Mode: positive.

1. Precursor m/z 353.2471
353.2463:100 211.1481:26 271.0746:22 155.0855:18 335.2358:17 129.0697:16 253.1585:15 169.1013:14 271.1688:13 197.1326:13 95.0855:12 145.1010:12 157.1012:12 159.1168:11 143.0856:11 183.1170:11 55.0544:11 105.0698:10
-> Ion formula C24H33O2+; adduct and structure open. Retention time: 5.3 min.
Peaks:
55.0544 = C4H7+
95.0855 = C7H11+
105.0698 = C8H9+
129.0697 = C10H9+
143.0856 = C11H11+
145.1010 = C11H13+
155.0855 = C12H11+
157.1012 = C12H13+
159.1168 = C12H15+
169.1013 = C13H13+
183.1170 = C14H15+
197.1326 = C15H17+
211.1481 = C16H19+
253.1585 = C18H21O+
271.1688 = C18H23O2+ loss of C6H10
335.2358 = C24H31O+ loss of H2O
353.2463 = precursor

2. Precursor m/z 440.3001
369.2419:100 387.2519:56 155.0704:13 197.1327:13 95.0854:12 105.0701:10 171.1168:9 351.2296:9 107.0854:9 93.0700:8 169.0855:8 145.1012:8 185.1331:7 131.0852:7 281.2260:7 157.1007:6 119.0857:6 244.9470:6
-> Ion C24H42NO6+, likely [M+NH4]+ of C24H38O6; structure open. Class: Steroids and steroid derivatives. Retention time: 5.4 min.
Peaks:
93.0700 = C7H9+
95.0854 = C7H11+
105.0701 = C8H9+
107.0854 = C8H11+
119.0857 = C9H11+
131.0852 = C10H11+
145.1012 = C11H13+
155.0704 = C8H11O3+
157.1007 = C12H13+
169.0855 = C9H13O3+
171.1168 = C13H15+
185.1331 = C14H17+
197.1327 = C15H17+
281.2260 = C21H29+
369.2419 = C24H33O3+ loss of H9NO3
387.2519 = C24H35O4+ loss of 2 H2O + NH3
Structure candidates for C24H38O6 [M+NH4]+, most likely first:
CC(CCC(=O)O)C1CCC2C3C(O)CC4CC(O)CCC4(C)C3C(=O)C(O)C12C, p=0.18
CC(CCC(=O)O)C1CCC2C3C(=O)C(O)C4CC(O)CCC4(C)C3CC(O)C12C, p=0.06
CC(CCC(=O)O)C1CCC2C3C(O)CC4CC(O)CCC4(C)C3CC(=O)OC12C, p=0.06
something else, p=0.70

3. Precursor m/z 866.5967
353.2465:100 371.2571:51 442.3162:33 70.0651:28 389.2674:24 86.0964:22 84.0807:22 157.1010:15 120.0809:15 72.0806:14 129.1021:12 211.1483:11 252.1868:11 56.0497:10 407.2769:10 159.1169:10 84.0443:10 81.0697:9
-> Ion formula C48H84NO12+; adduct and structure open. This ion alone may not settle the call. Retention time: 5.1 min.
Peaks:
56.0497 = C3H6N+
70.0651 = C4H8N+
72.0806 = C4H10N+
81.0697 = C6H9+
84.0443 = C4H6NO+
84.0807 = C5H10N+
86.0964 = C5H12N+
120.0809 = C8H10N+
157.1010 = C12H13+
159.1169 = C12H15+
211.1483 = C16H19+
252.1868 = C19H24+•
353.2465 = C24H33O2+
371.2571 = C24H35O3+
389.2674 = C24H37O4+
442.3162 = C24H44NO6+

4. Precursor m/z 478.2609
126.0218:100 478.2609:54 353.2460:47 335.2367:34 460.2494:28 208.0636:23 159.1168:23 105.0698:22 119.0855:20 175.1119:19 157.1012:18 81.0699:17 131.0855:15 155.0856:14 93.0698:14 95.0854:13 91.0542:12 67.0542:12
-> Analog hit: (((7a,12b)-7,12-dihydroxy-24-oxocholan-24-yl)amino)ethanesulfonic acid | CC(CCC(=O)NCCS(=O)(=O)O)C1CCC2C3C(O)CC4CCCCC4(C)C3CC(O)C12C | [M+H-2H2O]+ | delta +13.9793 | +O -H2. That gives C26H40NO5S+. Reads as CH2 oxidized to a carbonyl. Treat the relationship as a lead only. Retention time: 5.0 min.
Peaks:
67.0542 = C5H7+
81.0699 = C6H9+
91.0542 = C7H7+
93.0698 = C7H9+
95.0854 = C7H11+
105.0698 = C8H9+
119.0855 = C9H11+
126.0218 = C2H8NO3S+
131.0855 = C10H11+
157.1012 = C12H13+
159.1168 = C12H15+
175.1119 = C12H15O+
208.0636 = C7H14NO4S+
335.2367 = C24H31O+
353.2460 = C24H33O2+
478.2609 = precursor

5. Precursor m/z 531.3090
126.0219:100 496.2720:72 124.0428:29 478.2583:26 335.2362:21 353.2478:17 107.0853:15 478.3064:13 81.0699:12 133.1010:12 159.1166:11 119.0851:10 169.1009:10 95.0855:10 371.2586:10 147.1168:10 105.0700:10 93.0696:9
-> Ion C26H47N2O7S+, likely [M+NH4]+ of C26H43NO7S; structure open. Retention time: 5.3 min.
Peaks:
81.0699 = C6H9+
93.0696 = C7H9+
95.0855 = C7H11+
105.0700 = C8H9+
107.0853 = C8H11+
119.0851 = C9H11+
124.0428 = C3H10NO2S+
126.0219 = C2H8NO3S+
133.1010 = C10H13+
147.1168 = C11H15+
159.1166 = C12H15+
169.1009 = C13H13+
353.2478 = C24H33O2+
371.2586 = C24H35O3+
496.2720 = C26H42NO6S+ loss of H2O + NH3
Structure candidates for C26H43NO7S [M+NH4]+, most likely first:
7-oxo-taurodeoxycholate, CC(CCC(=O)NCCS(=O)(=O)O)C1CCC2C3C(=O)CC4CC(O)CCC4(C)C3CC(O)C12C, p=0.17
CC(CCC(=O)NCCS(=O)(=O)O)C1CCC2C3C(=O)C(O)C4CC(O)CCC4(C)C3CCC12C (in silico), p=0.09
something else, p=0.74

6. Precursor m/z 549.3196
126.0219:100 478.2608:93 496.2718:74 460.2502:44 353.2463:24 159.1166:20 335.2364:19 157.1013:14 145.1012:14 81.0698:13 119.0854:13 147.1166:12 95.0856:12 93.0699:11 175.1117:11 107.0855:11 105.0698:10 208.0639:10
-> Ion C26H49N2O8S+, likely [M+NH4]+ of C26H45NO8S; structure open. Class: Steroids and steroid derivatives. Retention time: 5.1 min.
Peaks:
81.0698 = C6H9+
93.0699 = C7H9+
95.0856 = C7H11+
105.0698 = C8H9+
107.0855 = C8H11+
119.0854 = C9H11+
126.0219 = C2H8NO3S+
145.1012 = C11H13+
147.1166 = C11H15+
157.1013 = C12H13+
159.1166 = C12H15+
175.1117 = C12H15O+
208.0639 = C7H14NO4S+
460.2502 = C26H38NO4S+ loss of H11NO4
478.2608 = C26H40NO5S+ loss of H9NO3
496.2718 = C26H42NO6S+ loss of 2 H2O + NH3
Structure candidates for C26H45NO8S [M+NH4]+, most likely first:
CC(CCC(=O)NCCS(=O)(=O)O)C1CCC2(O)C3C(O)CC4CC(O)CC(O)C4(C)C3CCC12C, p=0.07
CC(CCC(=O)NCCS(=O)(=O)O)C1CCC2C3C(O)CC4C(O)C(O)CCC4(C)C3CC(O)C12C, p=0.04
something else, p=0.89

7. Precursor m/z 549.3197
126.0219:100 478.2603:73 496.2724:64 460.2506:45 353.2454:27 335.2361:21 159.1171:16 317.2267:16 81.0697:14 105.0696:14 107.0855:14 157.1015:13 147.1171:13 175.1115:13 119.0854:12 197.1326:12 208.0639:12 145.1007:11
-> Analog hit: a known compound | CC(CCC(=O)O)C1CCC2C3C(O)CC4CC(NCCS(=O)(=O)O)CCC4(C)C3CC(O)C12C | [M+NH4]+ | delta +15.9949 | +O. That gives C26H45NO8S ([M+NH4]+). The link is tentative. Retention time: 5.1 min.
Peaks:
81.0697 = C6H9+
105.0696 = C8H9+
107.0855 = C8H11+
119.0854 = C9H11+
126.0219 = C2H8NO3S+
145.1007 = C11H13+
147.1171 = C11H15+
157.1015 = C12H13+
159.1171 = C12H15+
175.1115 = C12H15O+
353.2454 = C16H37N2O4S+
460.2506 = C26H38NO4S+ loss of H11NO4
478.2603 = C26H40NO5S+ loss of H9NO3
496.2724 = C26H42NO6S+ loss of 2 H2O + NH3

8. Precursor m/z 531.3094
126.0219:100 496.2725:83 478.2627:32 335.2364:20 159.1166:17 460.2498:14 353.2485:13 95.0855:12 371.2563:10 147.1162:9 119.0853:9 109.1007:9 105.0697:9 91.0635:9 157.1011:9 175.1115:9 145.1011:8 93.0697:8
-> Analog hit: a known compound | CC(CCC(=O)O)C1CCC2C3C(O)CC4CC(NCCS(=O)(=O)O)CCC4(C)C3CCC12C | [M+NH4]+ | delta +13.9793 | +O -H2. So [M+NH4]+ of C26H43NO7S. The formula is firmer than the structure. Retention time: 5.2 min.
Peaks:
93.0697 = C7H9+
95.0855 = C7H11+
105.0697 = C8H9+
109.1007 = C8H13+
119.0853 = C9H11+
126.0219 = C2H8NO3S+
145.1011 = C11H13+
147.1162 = C11H15+
159.1166 = C12H15+
175.1115 = C12H15O+
371.2563 = C24H35O3+
460.2498 = C26H38NO4S+ loss of H9NO3
478.2627 = C26H40NO5S+ loss of 2 H2O + NH3
496.2725 = C26H42NO6S+ loss of H2O + NH3

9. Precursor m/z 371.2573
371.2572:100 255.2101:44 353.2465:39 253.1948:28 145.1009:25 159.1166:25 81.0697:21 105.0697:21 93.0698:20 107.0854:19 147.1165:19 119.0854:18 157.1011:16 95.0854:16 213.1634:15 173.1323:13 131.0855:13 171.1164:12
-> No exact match. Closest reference: 9-acetyl-17-hydroxy-10,14-dimethyl-20-oxahexacyclo[11.9.0.0<2,10>.0<4,9>.0<14, 19>.0<19,21>]docosane, CC(=O)C12CCCCC1CC1C3CC4OC45CC(O)CCC5(C)C3CCC12C ([M+H-H2O]+ 369.2788), shifted by +1.9793 (+O -CH2). Ion formula C24H35O3+. The scaffold is a hypothesis. Retention time: 5.5 min.
Peaks:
81.0697 = C6H9+
93.0698 = C7H9+
95.0854 = C7H11+
105.0697 = C8H9+
107.0854 = C8H11+
119.0854 = C9H11+
131.0855 = C10H11+
145.1009 = C11H13+
147.1165 = C11H15+
157.1011 = C12H13+
159.1166 = C12H15+
171.1164 = C13H15+
173.1323 = C13H17+
213.1634 = C16H21+
353.2465 = C24H33O2+ loss of H2O
371.2572 = precursor

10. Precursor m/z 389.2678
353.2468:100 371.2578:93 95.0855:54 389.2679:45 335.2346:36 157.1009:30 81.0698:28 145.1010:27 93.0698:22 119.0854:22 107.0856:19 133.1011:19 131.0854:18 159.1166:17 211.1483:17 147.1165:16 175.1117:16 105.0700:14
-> Ion formula C24H37O4+; adduct and structure open. Class: Steroids and steroid derivatives. Retention time: 5.4 min.
Peaks:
81.0698 = C6H9+
93.0698 = C7H9+
95.0855 = C7H11+
105.0700 = C8H9+
107.0856 = C8H11+
119.0854 = C9H11+
131.0854 = C10H11+
133.1011 = C10H13+
145.1010 = C11H13+
147.1165 = C11H15+
157.1009 = C12H13+
159.1166 = C12H15+
175.1117 = C12H15O+
211.1483 = C16H19+
353.2468 = C24H33O2+ loss of 2 H2O
371.2578 = C24H35O3+ loss of H2O
389.2679 = precursor

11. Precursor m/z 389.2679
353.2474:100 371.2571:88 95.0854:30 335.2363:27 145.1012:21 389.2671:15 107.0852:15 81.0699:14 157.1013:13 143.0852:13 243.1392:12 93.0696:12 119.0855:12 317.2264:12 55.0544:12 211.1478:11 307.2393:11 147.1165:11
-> Ion formula C24H37O4+; adduct and structure open. Class: Steroids and steroid derivatives. Retention time: 5.3 min.
Peaks:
55.0544 = C4H7+
81.0699 = C6H9+
93.0696 = C7H9+
95.0854 = C7H11+
107.0852 = C8H11+
119.0855 = C9H11+
143.0852 = C11H11+
145.1012 = C11H13+
147.1165 = C11H15+
157.1013 = C12H13+
211.1478 = C16H19+
317.2264 = C24H29+ loss of H8O4
335.2363 = C24H31O+ loss of 3 H2O
353.2474 = C24H33O2+ loss of 2 H2O
371.2571 = C24H35O3+ loss of H2O
389.2671 = precursor

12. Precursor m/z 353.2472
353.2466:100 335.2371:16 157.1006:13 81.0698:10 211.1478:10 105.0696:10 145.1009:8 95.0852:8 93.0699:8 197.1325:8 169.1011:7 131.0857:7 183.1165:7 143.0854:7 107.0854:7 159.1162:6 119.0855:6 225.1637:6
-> Ion formula C24H33O2+; adduct and structure open. Retention time: 5.4 min.
Peaks:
81.0698 = C6H9+
93.0699 = C7H9+
95.0852 = C7H11+
105.0696 = C8H9+
107.0854 = C8H11+
119.0855 = C9H11+
131.0857 = C10H11+
143.0854 = C11H11+
145.1009 = C11H13+
157.1006 = C12H13+
159.1162 = C12H15+
169.1011 = C13H13+
183.1165 = C14H15+
197.1325 = C15H17+
211.1478 = C16H19+
225.1637 = C17H21+
335.2371 = C24H31O+ loss of H2O
353.2466 = precursor

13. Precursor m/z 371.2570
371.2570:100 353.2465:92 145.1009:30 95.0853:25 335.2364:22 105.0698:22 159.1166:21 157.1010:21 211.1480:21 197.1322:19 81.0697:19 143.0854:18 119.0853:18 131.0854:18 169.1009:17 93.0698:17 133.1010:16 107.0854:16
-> Ion formula C24H35O3+; adduct and structure open. May be an in-source fragment. Retention time: 5.1 min.
Peaks:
81.0697 = C6H9+
93.0698 = C7H9+
95.0853 = C7H11+
105.0698 = C8H9+
107.0854 = C8H11+
119.0853 = C9H11+
131.0854 = C10H11+
133.1010 = C10H13+
143.0854 = C11H11+
145.1009 = C11H13+
157.1010 = C12H13+
159.1166 = C12H15+
169.1009 = C13H13+
197.1322 = C15H17+
211.1480 = C16H19+
335.2364 = C24H31O+ loss of 2 H2O
353.2465 = C24H33O2+ loss of H2O
371.2570 = precursor

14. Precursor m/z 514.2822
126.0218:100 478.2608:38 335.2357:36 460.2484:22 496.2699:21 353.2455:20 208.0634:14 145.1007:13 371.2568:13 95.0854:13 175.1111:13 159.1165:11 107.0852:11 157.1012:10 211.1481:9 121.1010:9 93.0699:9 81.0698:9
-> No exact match. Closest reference: Taurodeoxycholic acid, CC(CCC(=O)NCCS(=O)(=O)O)C1CCC2C3CCC4CC(O)CCC4(C)C3CC(O)C12C ([M+H]+ 500.3040), shifted by +13.9793 (+O -H2). Formula C26H43NO7S, [M+H]+. The scaffold is a hypothesis. Retention time: 5.0 min.
Peaks:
81.0698 = C6H9+
93.0699 = C7H9+
95.0854 = C7H11+
107.0852 = C8H11+
121.1010 = C9H13+
126.0218 = C2H8NO3S+
145.1007 = C11H13+
157.1012 = C12H13+
159.1165 = C12H15+
175.1111 = C12H15O+
208.0634 = C7H14NO4S+
211.1481 = C16H19+
335.2357 = C24H31O+
478.2608 = C26H40NO5S+ loss of 2 H2O

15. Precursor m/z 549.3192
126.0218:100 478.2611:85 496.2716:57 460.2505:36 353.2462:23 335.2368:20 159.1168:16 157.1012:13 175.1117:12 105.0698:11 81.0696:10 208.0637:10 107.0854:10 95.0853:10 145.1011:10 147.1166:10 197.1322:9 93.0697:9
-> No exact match. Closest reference: Taurocholic acid, CC(CCC(=O)NCCS(=O)(=O)O)C1CCC2C3C(O)CC4CC(O)CCC4(C)C3CC(O)C12C ([M+NH4]+ 533.3255), shifted by +15.9949 (+O). Likely C26H45NO8S, observed as [M+NH4]+. Treat the relationship as a lead only. Retention time: 5.0 min.
Peaks:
81.0696 = C6H9+
93.0697 = C7H9+
95.0853 = C7H11+
105.0698 = C8H9+
107.0854 = C8H11+
126.0218 = C2H8NO3S+
145.1011 = C11H13+
147.1166 = C11H15+
157.1012 = C12H13+
159.1168 = C12H15+
175.1117 = C12H15O+
197.1322 = C15H17+
208.0637 = C7H14NO4S+
478.2611 = C26H40NO5S+ loss of H9NO3
496.2716 = C26H42NO6S+ loss of 2 H2O + NH3

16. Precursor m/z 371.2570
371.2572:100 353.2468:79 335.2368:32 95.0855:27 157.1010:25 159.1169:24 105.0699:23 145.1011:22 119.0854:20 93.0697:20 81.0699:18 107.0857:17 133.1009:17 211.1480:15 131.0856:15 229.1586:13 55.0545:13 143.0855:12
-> Ion formula C24H35O3+; adduct and structure open. Class: Steroids and steroid derivatives. Retention time: 5.4 min.
Peaks:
55.0545 = C4H7+
81.0699 = C6H9+
93.0697 = C7H9+
95.0855 = C7H11+
105.0699 = C8H9+
107.0857 = C8H11+
119.0854 = C9H11+
131.0856 = C10H11+
133.1009 = C10H13+
143.0855 = C11H11+
145.1011 = C11H13+
157.1010 = C12H13+
159.1169 = C12H15+
211.1480 = C16H19+
229.1586 = C16H21O+
335.2368 = C24H31O+ loss of 2 H2O
353.2468 = C24H33O2+ loss of H2O
371.2572 = precursor

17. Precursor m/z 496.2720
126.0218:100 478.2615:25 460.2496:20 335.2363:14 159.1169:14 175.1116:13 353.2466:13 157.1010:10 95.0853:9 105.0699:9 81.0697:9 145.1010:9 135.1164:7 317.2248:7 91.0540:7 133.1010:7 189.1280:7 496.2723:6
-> Ion formula C26H42NO6S+; adduct and structure open. Class: Steroids and steroid derivatives. Retention time: 5.0 min.
Peaks:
81.0697 = C6H9+
91.0540 = C7H7+
95.0853 = C7H11+
105.0699 = C8H9+
126.0218 = C2H8NO3S+
133.1010 = C10H13+
135.1164 = C10H15+
145.1010 = C11H13+
157.1010 = C12H13+
159.1169 = C12H15+
175.1116 = C12H15O+
189.1280 = C13H17O+
335.2363 = C24H31O+
353.2466 = C24H33O2+
460.2496 = C26H38NO4S+ loss of 2 H2O
478.2615 = C26H40NO5S+ loss of H2O
496.2723 = precursor

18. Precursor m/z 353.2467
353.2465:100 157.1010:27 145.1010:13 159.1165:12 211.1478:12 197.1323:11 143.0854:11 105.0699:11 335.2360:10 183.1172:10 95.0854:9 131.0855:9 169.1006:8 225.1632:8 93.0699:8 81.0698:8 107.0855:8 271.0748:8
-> Ion formula C24H33O2+; adduct and structure open. Class: Steroids and steroid derivatives. May be an in-source fragment. Retention time: 5.1 min.
Peaks:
81.0698 = C6H9+
93.0699 = C7H9+
95.0854 = C7H11+
105.0699 = C8H9+
107.0855 = C8H11+
131.0855 = C10H11+
143.0854 = C11H11+
145.1010 = C11H13+
157.1010 = C12H13+
159.1165 = C12H15+
169.1006 = C13H13+
183.1172 = C14H15+
197.1323 = C15H17+
211.1478 = C16H19+
225.1632 = C17H21+
335.2360 = C24H31O+ loss of H2O
353.2465 = precursor

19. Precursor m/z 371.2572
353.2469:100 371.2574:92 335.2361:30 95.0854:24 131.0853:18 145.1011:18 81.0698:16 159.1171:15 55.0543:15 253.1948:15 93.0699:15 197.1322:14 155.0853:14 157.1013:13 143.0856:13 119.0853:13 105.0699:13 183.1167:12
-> Ion formula C24H35O3+; adduct and structure open. Class: Steroids and steroid derivatives. Retention time: 5.3 min.
Peaks:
55.0543 = C4H7+
81.0698 = C6H9+
93.0699 = C7H9+
95.0854 = C7H11+
105.0699 = C8H9+
119.0853 = C9H11+
131.0853 = C10H11+
143.0856 = C11H11+
145.1011 = C11H13+
155.0853 = C12H11+
157.1013 = C12H13+
159.1171 = C12H15+
183.1167 = C14H15+
197.1322 = C15H17+
253.1948 = C19H25+
335.2361 = C24H31O+ loss of 2 H2O
353.2469 = C24H33O2+ loss of H2O
371.2574 = precursor

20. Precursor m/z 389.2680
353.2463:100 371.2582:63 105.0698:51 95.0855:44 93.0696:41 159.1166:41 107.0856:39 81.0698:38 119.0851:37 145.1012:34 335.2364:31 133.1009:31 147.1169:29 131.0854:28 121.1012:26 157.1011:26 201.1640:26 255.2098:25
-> Ion formula C24H37O4+; adduct and structure open. Class: Steroids and steroid derivatives. Retention time: 5.1 min.
Peaks:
81.0698 = C6H9+
93.0696 = C7H9+
95.0855 = C7H11+
105.0698 = C8H9+
107.0856 = C8H11+
119.0851 = C9H11+
121.1012 = C9H13+
131.0854 = C10H11+
133.1009 = C10H13+
145.1012 = C11H13+
147.1169 = C11H15+
157.1011 = C12H13+
159.1166 = C12H15+
201.1640 = C15H21+
255.2098 = C19H27+
335.2364 = C24H31O+ loss of 3 H2O
353.2463 = C24H33O2+ loss of 2 H2O
371.2582 = C24H35O3+ loss of H2O

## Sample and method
Organism: Mus musculus
Instrument: Q Exactive
Study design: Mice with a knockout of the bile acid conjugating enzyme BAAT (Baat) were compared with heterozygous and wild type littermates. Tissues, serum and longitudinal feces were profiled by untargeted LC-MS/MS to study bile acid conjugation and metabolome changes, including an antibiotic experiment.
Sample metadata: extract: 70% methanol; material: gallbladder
Dataset: BAAT knockout mouse metabolome
MassIVE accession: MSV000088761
